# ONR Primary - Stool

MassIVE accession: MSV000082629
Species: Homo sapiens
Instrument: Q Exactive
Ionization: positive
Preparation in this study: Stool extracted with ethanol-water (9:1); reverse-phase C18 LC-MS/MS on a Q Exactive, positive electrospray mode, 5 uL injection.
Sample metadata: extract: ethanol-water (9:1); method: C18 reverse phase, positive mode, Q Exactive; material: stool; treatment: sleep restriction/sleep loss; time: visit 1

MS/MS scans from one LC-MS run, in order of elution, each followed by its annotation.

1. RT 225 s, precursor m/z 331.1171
135.080 / 0.035 (C9H11O+ loss of C9H8O5),
137.059 / 0.037 (C8H9O2+ loss of C10H10O4),
149.060 / 0.044 (C9H9O2+ loss of C9H10O4),
165.070 / 0.035 (C13H9+ loss of C5H10O6),
181.064 / 0.044 (C13H9O+ loss of C5H10O5),
183.080 / 0.059 (C13H11O+ loss of C5H8O5),
211.075 / 0.148 (C14H11O2+ loss of C4H8O4),
212.081 / 0.037,
225.091 / 0.039 (C15H13O2+ loss of C3H6O4),
238.062 / 0.040 (C15H10O3+•),
253.086 / 0.040 (C16H13O3+ loss of C2H6O3),
256.073 / 0.037 (C15H12O4+•),
271.096 / 0.052 (C16H15O4+ loss of C2H4O2),
288.099 / 0.050 (C16H16O5+•),
299.093 / 0.045,
303.124 / 0.037 (C17H19O5+ loss of CO),
303.326 / 0.035,
331.117 / 1.000 (C18H19O6+ precursor)
-> Tentative composition C18H19O6+. (p = 0.88).
Candidates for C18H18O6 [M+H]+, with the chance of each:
COc1c2c(c(C=O)c3c(COC(C)=O)coc13)C(C)C(O)C=C2, p=0.10
Simplicildone A, COCc1c(O)cc(C)c2c1Oc1c(C)cc(O)c(C)c1OC2=O, p=0.04
none of these, p=0.86

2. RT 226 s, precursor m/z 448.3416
54.985 / 0.043,
83.049 / 0.062 (C5H7O+),
95.049 / 0.057 (C6H7O+),
128.070 / 0.117 (C6H10NO2+),
142.184 / 0.067,
374.726 / 0.061,
430.330 / 1.000 (C27H44NO3+ loss of H2O),
431.337 / 0.171
-> Composition C27H46NO4+; not identified further. Likely class: Steroids and steroid derivatives. (p = 1.00)

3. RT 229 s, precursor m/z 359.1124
55.055 / 0.068 (C4H7+),
63.954 / 0.069,
83.085 / 0.271 (C6H11+),
91.054 / 0.090 (C7H7+),
111.044 / 0.071 (C6H7O2+),
119.049 / 0.068 (C8H7O+),
125.059 / 0.084 (C7H9O2+),
143.070 / 0.085 (C7H11O3+),
150.067 / 0.096 (C9H10O2+•),
163.111 / 0.081 (C11H15O+ loss of C8H4O6),
181.050 / 0.143 (C9H9O4+ loss of C10H10O3),
189.127 / 0.146,
238.099 / 0.074 (C16H14O2+•),
253.087 / 0.103 (C16H13O3+ loss of C3H6O4),
293.335 / 0.081,
296.795 / 0.071,
359.112 / 1.000 (C19H19O7+ precursor)
-> Tentative composition C19H19O7+. This ion alone may not settle the call. (p = 0.51)

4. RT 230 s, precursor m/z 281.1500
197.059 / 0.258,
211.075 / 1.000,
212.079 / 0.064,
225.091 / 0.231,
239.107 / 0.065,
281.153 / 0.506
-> Not annotated.

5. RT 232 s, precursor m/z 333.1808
120.081 / 0.059 (C8H10N+),
162.091 / 0.057 (C10H12NO+ loss of C8H13NO3),
227.118 / 0.048 (C14H15N2O+ loss of C4H10O3),
228.125 / 0.045,
243.149 / 0.057 (C15H19N2O+ loss of C3H6O3),
245.128 / 0.091 (C14H17N2O2+ loss of C4H8O2),
257.165 / 1.000 (C16H21N2O+ loss of C2H4O3),
258.168 / 0.068,
260.152 / 0.076,
286.131 / 0.044,
301.154 / 0.245 (C17H21N2O3+ loss of CH4O),
302.161 / 0.105 (C17H22N2O3+•),
333.180 / 0.408 (C18H25N2O4+ precursor)
-> Ion C18H25N2O4+, likely [M+H]+ of C18H24N2O4; structure open. (p = 0.98)

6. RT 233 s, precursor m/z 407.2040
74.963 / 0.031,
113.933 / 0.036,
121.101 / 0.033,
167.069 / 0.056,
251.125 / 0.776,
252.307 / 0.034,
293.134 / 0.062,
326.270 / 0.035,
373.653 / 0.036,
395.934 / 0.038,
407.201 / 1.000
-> Unknown.

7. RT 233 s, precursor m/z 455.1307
75.959 / 0.054,
195.028 / 0.062 (C9H7O5+),
217.047 / 0.118 (C10H10NaO4+),
230.055 / 1.000 (C11H11NaO4+•),
231.062 / 0.129 (C11H12NaO4+),
375.108 / 0.068 (C19H19O8+ loss of C3H5NaO),
393.783 / 0.073,
455.131 / 0.451 (C22H24NaO9+ precursor)
-> Ion C22H24NaO9+, likely [M+Na]+ of C22H24O9; structure open. (p = 0.95).
Candidates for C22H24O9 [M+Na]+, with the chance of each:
COc1cc(C(=O)C(CO)Oc2c(OC)cc(C=CC=O)cc2OC)cc(OC)c1O (in silico), p=0.15
COC(=O)C=Cc1ccc(OC(CO)C(=O)c2cc(OC)c(O)c(OC)c2)c(OC)c1 (in silico), p=0.07
none of these, p=0.78

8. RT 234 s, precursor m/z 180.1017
56.965 / 0.012,
91.054 / 0.011 (C7H7+ loss of C3H7NO2),
93.070 / 0.013 (C7H9+ loss of C3H5NO2),
107.073 / 0.007,
108.080 / 0.010 (C7H10N+ loss of C3H4O2),
116.002 / 0.007,
120.081 / 0.166 (C8H10N+ loss of C2H4O2),
121.065 / 0.016 (C8H9O+ loss of C2H5NO),
121.089 / 0.096 (C8H11N+•),
121.101 / 0.014 (C9H13+ loss of CHNO2),
133.101 / 0.015,
134.012 / 0.011,
134.096 / 0.013 (C9H12N+ loss of CH2O2),
135.080 / 0.011 (C9H11O+ loss of CH3NO),
138.091 / 0.021 (C8H12NO+ loss of C2H2O),
162.091 / 0.075 (C10H12NO+ loss of H2O),
180.102 / 1.000 (C10H14NO2+ precursor)
-> Ion C10H14NO2+, likely [M+H]+ of C10H13NO2; structure open. Likely class: Pyridines and derivatives. (p = 0.78)

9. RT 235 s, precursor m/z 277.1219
71.050 / 0.031 (C4H7O+),
93.070 / 0.039 (C7H9+ loss of C12H8O2),
95.085 / 0.035 (C7H11+ loss of C12H6O2),
107.085 / 0.030 (C8H11+ loss of C11H6O2),
109.065 / 0.036 (C7H9O+ loss of C12H8O),
125.060 / 0.030 (C7H9O2+ loss of C12H8),
133.101 / 0.031,
135.117 / 0.089,
149.096 / 0.031,
163.112 / 0.038,
191.106 / 0.058,
231.116 / 0.104 (C18H15+ loss of CH2O2),
249.091 / 0.253 (C17H13O2+ loss of C2H4),
249.127 / 0.048 (C18H17O+ loss of CO),
259.112 / 0.181 (C19H15O+ loss of H2O),
262.098 / 0.050 (C18H14O2+•),
263.104 / 0.035,
277.121 / 1.000 (C19H17O2+ precursor)
-> Composition C19H17O2+; not identified further. (p = 1.00)

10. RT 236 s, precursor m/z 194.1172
58.066 / 0.240 (C3H8N+ loss of C8H8O2),
79.054 / 0.028 (C6H7+ loss of C5H9NO2),
93.070 / 0.029 (C7H9+ loss of C4H7NO2),
105.070 / 0.069 (C8H9+ loss of C3H7NO2),
107.049 / 0.077 (C7H7O+ loss of C4H9NO),
107.086 / 0.110 (C8H11+ loss of C3H5NO2),
121.101 / 0.028 (C9H13+ loss of C2H3NO2),
133.065 / 0.030 (C9H9O+ loss of C2H7NO),
133.101 / 0.030 (C10H13+ loss of CH3NO2),
135.044 / 0.684 (C8H7O2+ loss of C3H9N),
135.080 / 0.039 (C9H11O+ loss of C2H5NO),
135.117 / 0.030 (C10H15+ loss of CHNO2),
137.096 / 0.058 (C9H13O+ loss of C2H3NO),
194.117 / 1.000 (C11H16NO2+ precursor)
-> Composition C11H16NO2+; not identified further. (p = 1.00).
Candidates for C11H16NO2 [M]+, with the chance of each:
(4-carboxyphenyl)methyl-trimethylazanium, C[N+](C)(C)Cc1ccc(C(=O)O)cc1, p=0.30
none of these, p=0.70

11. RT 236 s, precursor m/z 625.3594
126.091 / 0.068 (C7H12NO+),
235.736 / 0.060,
285.158 / 0.075 (C17H21N2O2+),
299.139 / 0.078 (C17H19N2O3+),
301.153 / 0.257 (C17H21N2O3+),
343.166 / 0.265 (C19H23N2O4+),
344.173 / 0.911 (C19H24N2O4+•),
374.178 / 0.062,
439.514 / 0.062,
467.236 / 0.244,
468.249 / 1.000 (C26H34N3O5+ loss of C8H15NO2),
469.251 / 0.114,
593.333 / 0.390 (C33H45N4O6+ loss of CH4O)
-> Ion C34H49N4O7+, likely [M+H]+ of C34H48N4O7; structure open. Likely class: Tetrapyrroles and derivatives. (p = 0.95)

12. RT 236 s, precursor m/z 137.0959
55.055 / 0.058 (C4H7+ loss of C5H6O),
56.965 / 0.074,
67.055 / 0.377 (C5H7+ loss of C4H6O),
69.034 / 0.187 (C4H5O+ loss of C5H8),
69.070 / 0.023 (C5H9+ loss of C4H4O),
79.054 / 0.108 (C6H7+ loss of C3H6O),
81.034 / 0.027 (C5H5O+ loss of C4H8),
81.070 / 0.217 (C6H9+ loss of C3H4O),
91.054 / 0.215 (C7H7+ loss of C2H6O),
93.070 / 0.295 (C7H9+ loss of C2H4O),
94.042 / 0.028,
95.049 / 0.157 (C6H7O+ loss of C3H6),
95.085 / 0.418 (C7H11+ loss of C2H2O),
109.065 / 0.193 (C7H9O+ loss of C2H4),
109.101 / 0.301 (C8H13+ loss of CO),
119.086 / 0.190 (C9H11+ loss of H2O),
122.036 / 0.131,
137.096 / 1.000 (C9H13O+ precursor)
-> Composition C9H13O+; not identified further. (p = 1.00)

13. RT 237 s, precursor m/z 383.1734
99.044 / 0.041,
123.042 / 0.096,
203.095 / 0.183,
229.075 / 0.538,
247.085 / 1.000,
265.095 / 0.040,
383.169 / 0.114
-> No confident match or formula.

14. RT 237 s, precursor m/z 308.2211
55.055 / 0.024 (C4H7+),
69.034 / 0.021 (C4H5O+),
81.070 / 0.035 (C6H9+),
93.069 / 0.025 (C7H9+),
95.049 / 0.025 (C6H7O+),
95.086 / 0.032 (C7H11+),
99.044 / 0.023 (C5H7O2+),
105.069 / 0.027 (C8H9+),
107.085 / 0.029 (C8H11+),
123.080 / 0.032 (C8H11O+ loss of C10H19NO2),
124.076 / 0.023 (C7H10NO+ loss of C11H20O2),
125.097 / 0.024 (C8H13O+ loss of C10H17NO2),
173.132 / 0.019 (C13H17+ loss of C5H13NO3),
205.120 / 0.020,
249.090 / 0.024,
265.060 / 0.020,
290.211 / 0.323 (C18H28NO2+ loss of H2O),
308.221 / 1.000 (C18H30NO3+ precursor)
-> Ion C18H30NO3+, likely [M+H]+ of C18H29NO3; structure open. (p = 0.71).
Candidates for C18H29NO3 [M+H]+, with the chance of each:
O=C(O)CC1(CN2CC3(CCCCC3)CC2=O)CCCCC1, p=0.15
CCC(=O)CCC=CCCC=CC=CC(=O)NCC(C)(C)O, p=0.07
12-(4-hydroxyanilino)dodecanoic acid, O=C(O)CCCCCCCCCCCNc1ccc(O)cc1, p=0.04
none of these, p=0.74

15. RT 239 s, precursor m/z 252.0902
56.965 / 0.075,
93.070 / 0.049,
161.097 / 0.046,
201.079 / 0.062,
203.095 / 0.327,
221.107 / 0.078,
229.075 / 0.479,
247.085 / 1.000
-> Unknown.

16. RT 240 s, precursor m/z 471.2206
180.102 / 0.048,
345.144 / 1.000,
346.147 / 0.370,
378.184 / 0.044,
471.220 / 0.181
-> Unknown.

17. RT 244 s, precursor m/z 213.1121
55.055 / 0.092 (C4H7+ loss of C7H10O4),
67.055 / 0.069 (C5H7+ loss of C6H10O4),
69.070 / 0.086 (C5H9+ loss of C6H8O4),
83.051 / 0.038,
83.086 / 0.472 (C6H11+ loss of C5H6O4),
88.076 / 0.079,
93.070 / 0.168 (C7H9+ loss of C4H8O4),
95.086 / 0.107 (C7H11+ loss of C4H6O4),
97.065 / 0.059 (C6H9O+ loss of C5H8O3),
111.080 / 0.242 (C7H11O+ loss of C4H6O3),
121.102 / 0.051 (C9H13+ loss of C2H4O4),
141.000 / 0.054,
157.086 / 0.207 (C8H13O3+ loss of C3H4O),
168.138 / 0.053,
171.117 / 0.051,
175.097 / 0.348 (C8H15O4+ loss of C3H2),
197.852 / 0.051,
213.112 / 1.000 (C11H17O4+ precursor)
-> Composition C11H17O4+; not identified further. (p = 0.98)

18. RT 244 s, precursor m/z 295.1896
81.070 / 0.110 (C6H9+),
95.086 / 0.245 (C7H11+),
109.101 / 0.088 (C8H13+ loss of C9H14O4),
119.085 / 0.094 (C9H11+ loss of C8H16O4),
121.101 / 0.108 (C9H13+ loss of C8H14O4),
125.060 / 0.427 (C7H9O2+ loss of C10H18O2),
127.111 / 0.140 (C8H15O+ loss of C9H12O3),
131.049 / 0.587 (C9H7O+ loss of C8H20O3),
132.057 / 0.498 (C9H8O+•),
163.112 / 0.116 (C11H15O+ loss of C6H12O3),
191.106 / 0.152 (C12H15O2+ loss of C5H12O2),
209.117 / 1.000 (C12H17O3+ loss of C5H10O),
210.120 / 0.089,
211.076 / 0.499,
237.091 / 0.437,
253.086 / 0.122,
253.122 / 0.460,
295.187 / 0.230
-> Composition C17H27O4+; not identified further. (p = 0.91)

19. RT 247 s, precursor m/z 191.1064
91.054 / 0.128 (C7H7+ loss of C5H8O2),
93.070 / 0.129 (C7H9+ loss of C5H6O2),
103.054 / 0.691 (C8H7+ loss of C4H8O2),
105.070 / 0.304 (C8H9+ loss of C4H6O2),
107.086 / 0.238 (C8H11+ loss of C4H4O2),
118.041 / 0.243 (C8H6O+•),
121.065 / 0.146 (C8H9O+ loss of C4H6O),
131.049 / 0.737 (C9H7O+ loss of C3H8O),
131.086 / 0.310 (C10H11+ loss of C2H4O2),
133.101 / 0.131 (C10H13+ loss of C2H2O2),
145.100 / 0.512 (C11H13+ loss of CH2O2),
148.051 / 0.442 (C9H8O2+•),
149.096 / 0.134 (C10H13O+ loss of C2H2O),
163.075 / 0.946 (C10H11O2+ loss of C2H4),
163.111 / 0.134 (C11H15O+ loss of CO),
173.096 / 0.262 (C12H13O+ loss of H2O),
176.047 / 0.238,
191.106 / 1.000 (C12H15O2+ precursor)
-> Composition C12H15O2+; not identified further. (p = 1.00) May be an in-source fragment of 18.

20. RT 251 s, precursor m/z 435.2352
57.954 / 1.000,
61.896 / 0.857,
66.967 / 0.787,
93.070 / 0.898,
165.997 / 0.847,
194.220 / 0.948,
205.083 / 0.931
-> No annotation.

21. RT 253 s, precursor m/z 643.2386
69.922 / 0.040,
103.129 / 0.054,
107.049 / 0.054 (C7H7O+),
142.118 / 0.049,
143.954 / 0.051,
167.070 / 1.000 (C9H11O3+),
173.060 / 0.307 (C11H9O2+),
181.050 / 0.433 (C9H9O4+),
191.070 / 0.223 (C11H11O3+),
192.071 / 0.057,
233.081 / 0.061 (C13H13O4+),
251.756 / 0.059,
387.144 / 0.239 (C21H23O7+),
417.153 / 0.417 (C22H25O8+)
-> Ion C33H39O13+, likely [M+H]+ of C33H38O13; structure open. Likely class: Furanoid lignans. (p = 0.91)

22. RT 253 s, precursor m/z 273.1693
55.055 / 0.191 (C4H7+),
57.034 / 0.120 (C3H5O+),
67.055 / 0.164 (C5H7+),
69.034 / 0.057 (C4H5O+),
79.054 / 0.108 (C6H7+ loss of C8H18O5),
81.070 / 0.093 (C6H9+ loss of C8H16O5),
83.086 / 0.186 (C6H11+ loss of C8H14O5),
93.070 / 0.093 (C7H9+ loss of C7H16O5),
97.101 / 0.809 (C7H13+ loss of C7H12O5),
107.085 / 0.358 (C8H11+ loss of C6H14O5),
109.101 / 0.063 (C8H13+ loss of C6H12O5),
125.096 / 1.000 (C8H13O+ loss of C6H12O4),
135.080 / 0.212 (C9H11O+ loss of C5H14O4),
153.091 / 0.208 (C9H13O2+ loss of C5H12O3),
171.102 / 0.145 (C9H15O3+ loss of C5H10O2),
189.112 / 0.458 (C9H17O4+ loss of C5H8O),
217.143 / 0.308 (C11H21O4+ loss of C3H4O),
273.168 / 0.262 (C14H25O5+ precursor)
-> Ion C14H25O5+, likely [M+H]+ of C14H24O5; structure open. (p = 0.83)

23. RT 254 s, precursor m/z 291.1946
81.070 / 0.103 (C6H9+),
93.070 / 0.114 (C7H9+ loss of C11H18O3),
99.044 / 0.083 (C5H7O2+ loss of C13H20O),
107.085 / 0.114 (C8H11+ loss of C10H16O3),
109.065 / 0.127 (C7H9O+ loss of C11H18O2),
119.085 / 0.124 (C9H11+ loss of C9H16O3),
121.065 / 0.071 (C8H9O+ loss of C10H18O2),
133.101 / 0.084 (C10H13+ loss of C8H14O3),
145.102 / 0.141 (C11H13+ loss of C7H14O3),
147.080 / 0.077 (C10H11O+ loss of C8H16O2),
149.096 / 0.074 (C10H13O+ loss of C8H14O2),
161.096 / 0.114 (C11H13O+ loss of C7H14O2),
163.112 / 0.201 (C11H15O+ loss of C7H12O2),
165.090 / 0.075 (C10H13O2+ loss of C8H14O),
166.086 / 0.492,
205.122 / 0.578 (C13H17O2+ loss of C5H10O),
273.185 / 0.376 (C18H25O2+ loss of H2O),
291.195 / 1.000 (C18H27O3+ precursor)
-> Composition C18H27O3+; not identified further. (p = 0.99)

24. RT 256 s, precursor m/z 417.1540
131.049 / 0.063 (C9H7O+),
163.075 / 0.048 (C10H11O2+),
167.070 / 1.000 (C9H11O3+),
173.059 / 0.141 (C11H9O2+),
181.049 / 0.729 (C9H9O4+),
191.070 / 0.351 (C11H11O3+),
233.080 / 0.107 (C13H13O4+ loss of C9H12O4),
387.142 / 0.056,
417.154 / 0.154 (C22H25O8+ precursor)
-> Composition C22H25O8+; not identified further. (p = 1.00)

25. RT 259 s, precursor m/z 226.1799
55.055 / 0.286 (C4H7+ loss of C9H17NO2),
67.054 / 0.338 (C5H7+ loss of C8H17NO2),
69.070 / 0.170 (C5H9+ loss of C8H15NO2),
79.054 / 0.145 (C6H7+ loss of C7H17NO2),
81.070 / 0.421 (C6H9+ loss of C7H15NO2),
83.086 / 0.455 (C6H11+ loss of C7H13NO2),
93.070 / 0.230 (C7H9+ loss of C6H15NO2),
95.086 / 0.286 (C7H11+ loss of C6H13NO2),
97.065 / 0.135 (C6H9O+ loss of C7H15NO),
97.101 / 0.601 (C7H13+ loss of C6H11NO2),
107.086 / 0.426 (C8H11+ loss of C5H13NO2),
109.101 / 0.150 (C8H13+ loss of C5H11NO2),
121.101 / 0.216 (C9H13+ loss of C4H11NO2),
125.096 / 0.659 (C8H13O+ loss of C5H11NO),
163.148 / 0.386 (C12H19+ loss of CH5NO2),
180.174 / 0.934 (C12H22N+ loss of CH2O2),
189.112 / 0.364,
226.180 / 1.000 (C13H24NO2+ precursor)
-> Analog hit: FA 13:1;O2 | [M+H-H2O]+ | delta -0.9840 | +HN -O. (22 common, 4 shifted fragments) Ion formula C13H24NO2+. Likely change: O replaced by NH (such as acid to amide). The scaffold is a hypothesis.

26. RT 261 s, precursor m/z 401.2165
55.055 / 0.285 (C4H7+),
67.055 / 0.075 (C5H7+),
69.070 / 0.149 (C5H9+),
79.054 / 0.063 (C6H7+),
83.086 / 1.000 (C6H11+),
97.101 / 0.583 (C7H13+),
107.085 / 0.126 (C8H11+),
111.080 / 0.400 (C7H11O+),
125.096 / 0.617 (C8H13O+),
129.091 / 0.091 (C7H13O2+),
139.075 / 0.073 (C8H11O2+),
157.086 / 0.161 (C8H13O3+),
171.101 / 0.073 (C9H15O3+),
175.096 / 0.410 (C8H15O4+),
189.112 / 0.336 (C9H17O4+),
213.112 / 0.144 (C11H17O4+ loss of C9H16O4),
227.127 / 0.150 (C12H19O4+ loss of C8H14O4),
401.216 / 0.290 (C20H33O8+ precursor)
-> Tentative composition C20H33O8+. (p = 0.70)

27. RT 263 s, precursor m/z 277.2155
67.055 / 0.228 (C5H7+),
69.070 / 0.139 (C5H9+),
71.086 / 0.108 (C5H11+),
79.054 / 0.237 (C6H7+ loss of C12H22O2),
81.070 / 0.315 (C6H9+ loss of C12H20O2),
83.085 / 0.109 (C6H11+ loss of C12H18O2),
91.054 / 0.110 (C7H7+ loss of C11H22O2),
93.070 / 0.471 (C7H9+ loss of C11H20O2),
95.085 / 0.221 (C7H11+ loss of C11H18O2),
105.070 / 0.138 (C8H9+ loss of C10H20O2),
107.085 / 0.312 (C8H11+ loss of C10H18O2),
119.085 / 0.120 (C9H11+ loss of C9H18O2),
121.101 / 0.249 (C9H13+ loss of C9H16O2),
133.101 / 0.145 (C10H13+ loss of C8H16O2),
135.117 / 0.284 (C10H15+ loss of C8H14O2),
147.117 / 0.156 (C11H15+ loss of C7H14O2),
149.132 / 0.172 (C11H17+ loss of C7H12O2),
277.216 / 1.000 (C18H29O2+ precursor)
-> Composition C18H29O2+; not identified further. (p = 1.00)

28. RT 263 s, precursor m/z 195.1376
67.055 / 0.448 (C5H7+ loss of C7H12O2),
69.070 / 0.177 (C5H9+ loss of C7H10O2),
79.054 / 0.332 (C6H7+ loss of C6H12O2),
81.034 / 0.179 (C5H5O+ loss of C7H14O),
81.070 / 1.000 (C6H9+ loss of C6H10O2),
91.054 / 0.243 (C7H7+ loss of C5H12O2),
93.070 / 0.790 (C7H9+ loss of C5H10O2),
95.086 / 0.409 (C7H11+ loss of C5H8O2),
97.065 / 0.174 (C6H9O+ loss of C6H10O),
107.085 / 0.370 (C8H11+ loss of C4H8O2),
131.085 / 0.201 (C10H11+ loss of C2H8O2),
133.101 / 0.354 (C10H13+ loss of C2H6O2),
135.044 / 0.223,
135.117 / 0.763 (C10H15+ loss of C2H4O2),
149.132 / 0.373 (C11H17+ loss of CH2O2),
159.117 / 0.337 (C12H15+ loss of 2 H2O),
177.127 / 0.324 (C12H17O+ loss of H2O),
195.138 / 0.578 (C12H19O2+ precursor)
-> Composition C12H19O2+; not identified further. (p = 1.00)

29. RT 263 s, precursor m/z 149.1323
55.055 / 0.034 (C4H7+ loss of C7H10),
67.055 / 0.156 (C5H7+ loss of C6H10),
69.070 / 0.088 (C5H9+ loss of C6H8),
79.054 / 0.178 (C6H7+ loss of C5H10),
81.070 / 0.418 (C6H9+ loss of C5H8),
83.086 / 0.034 (C6H11+ loss of C5H6),
91.054 / 0.058 (C7H7+ loss of C4H10),
93.070 / 0.511 (C7H9+ loss of C4H8),
94.073 / 0.023,
95.085 / 0.058 (C7H11+ loss of C4H6),
105.033 / 0.022,
105.070 / 0.027 (C8H9+ loss of C3H8),
107.085 / 0.438 (C8H11+ loss of C3H6),
108.089 / 0.024,
121.065 / 0.028,
121.101 / 0.218 (C9H13+ loss of C2H4),
131.085 / 0.022,
149.132 / 1.000 (C11H17+ precursor)
-> Composition C11H17+; not identified further. (p = 1.00)
